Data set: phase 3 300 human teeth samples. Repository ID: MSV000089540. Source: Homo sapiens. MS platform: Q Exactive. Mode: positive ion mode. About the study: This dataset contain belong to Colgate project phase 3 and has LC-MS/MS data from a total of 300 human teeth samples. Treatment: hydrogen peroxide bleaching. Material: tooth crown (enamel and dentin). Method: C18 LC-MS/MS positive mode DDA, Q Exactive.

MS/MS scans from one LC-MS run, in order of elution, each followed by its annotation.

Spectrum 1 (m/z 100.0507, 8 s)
ions = [(57.045, 33, "C2H5N2+ (HNCO lost)"), (58.053, 20), (71.049, 13), (72.045, 49), (73.040, 100, "C2H5N2O+ (HCN lost)"), (79.055, 23), (81.070, 26), (83.024, 17, "C3H3N2O+ (NH3 lost)"), (98.072, 13), (100.051, 63, "C3H6N3O+ precursor")]
What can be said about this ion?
C3H6N3O+; most likely C3H5N3O as [M+H]+. No structure assigned. (p = 0.97)

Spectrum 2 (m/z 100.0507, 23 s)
ions = [(57.045, 29, "C2H5N2+ (HNCO lost)"), (57.058, 9), (58.053, 15), (71.049, 9), (72.045, 42), (73.040, 100, "C2H5N2O+ (HCN lost)"), (79.055, 16), (81.070, 26), (83.024, 12, "C3H3N2O+ (NH3 lost)"), (100.051, 51, "C3H6N3O+ precursor")]
Which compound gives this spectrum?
C3H6N3O+; most likely C3H5N3O as [M+H]+. No structure assigned. (p = 0.97)

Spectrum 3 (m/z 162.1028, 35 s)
ions = [(82.052, 1), (94.900, 1), (95.061, 21, "C5H7N2+ (C4H5N lost)"), (101.080, 2), (102.100, 1), (105.034, 2), (134.072, 1, "C7H8N3+ (C2H4 lost)"), (144.081, 1), (145.077, 2, "C9H9N2+ (NH3 lost)"), (162.103, 100, "C9H12N3+ precursor")]
Annotation?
The ion is C9H12N3+. (p = 1.00).
Candidates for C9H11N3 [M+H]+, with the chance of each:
1-pyridin-3-ylpyrrolidin-2-imine, N=C1CCCN1c1cccnc1: 0.07
N-(3,4-dihydro-2H-pyrrol-5-yl)pyridin-3-amine, c1cncc(NC2=NCCC2)c1: 0.05
N'-pyridin-3-ylcyclopropanecarboximidamide, NC(=Nc1cccnc1)C1CC1: 0.03
something else: 0.85

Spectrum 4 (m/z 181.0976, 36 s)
ions = [(70.066, 27, "C4H8N+"), (111.092, 25, "C6H11N2+ (C3H2O2 lost)"), (135.092, 9, "C8H11N2+ (CH2O2 lost)"), (136.076, 10, "C8H10NO+ (CH3NO lost)"), (149.107, 14), (153.103, 29, "C8H13N2O+ (CO lost)"), (163.087, 19, "C9H11N2O+ (H2O lost)"), (163.123, 20), (164.071, 7, "C9H10NO2+ (NH3 lost)"), (181.097, 100, "C9H13N2O2+ precursor")]
What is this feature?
The ion is C9H13N2O2+. (p = 0.99)

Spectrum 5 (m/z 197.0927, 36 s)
ions = [(70.066, 19, "C4H8N+"), (84.081, 10, "C5H10N+"), (137.071, 5, "C7H9N2O+ (C2H4O2 lost)"), (139.087, 6, "C7H11N2O+ (C2H2O2 lost)"), (151.087, 20, "C8H11N2O+ (CH2O2 lost)"), (164.082, 5), (169.098, 10, "C8H13N2O2+ (CO lost)"), (179.082, 14, "C9H11N2O2+ (H2O lost)"), (179.118, 12), (197.093, 100, "C9H13N2O3+ precursor")]
What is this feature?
The ion is C9H13N2O3+. (p = 0.99)

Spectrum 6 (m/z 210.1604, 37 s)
ions = [(70.066, 29, "C4H8N+"), (84.081, 7, "C5H10N+"), (86.060, 12, "C4H8NO+"), (99.092, 11, "C5H11N2+"), (165.102, 10, "C9H13N2O+ (C2H7N lost)"), (179.118, 7, "C10H15N2O+ (CH5N lost)"), (192.114, 8), (193.098, 8), (193.134, 26, "C11H17N2O+ (NH3 lost)"), (210.161, 100, "C11H20N3O+ precursor")]
Identity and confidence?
The ion is C11H20N3O+. (p = 0.91)

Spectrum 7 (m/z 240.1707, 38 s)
ions = [(70.066, 33, "C4H8N+"), (84.081, 6, "C5H10N+"), (98.060, 16, "C5H8NO+"), (112.076, 4, "C6H10NO+"), (115.087, 7, "C5H11N2O+"), (126.055, 6, "C6H8NO2+"), (127.087, 33, "C6H11N2O+"), (129.102, 14, "C6H13N2O+"), (222.124, 11), (240.171, 100, "C12H22N3O2+ precursor")]
Which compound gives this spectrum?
Best ion formula, uncertain: C12H22N3O2+. (p = 0.69)

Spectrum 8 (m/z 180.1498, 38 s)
ions = [(70.066, 23, "C4H8N+"), (111.092, 100, "C6H11N2+ (C4H7N lost)"), (135.055, 16), (153.102, 5), (163.087, 5), (180.150, 95, "C10H18N3+ precursor")]
Identity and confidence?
The ion is C10H18N3+. (p = 0.99)
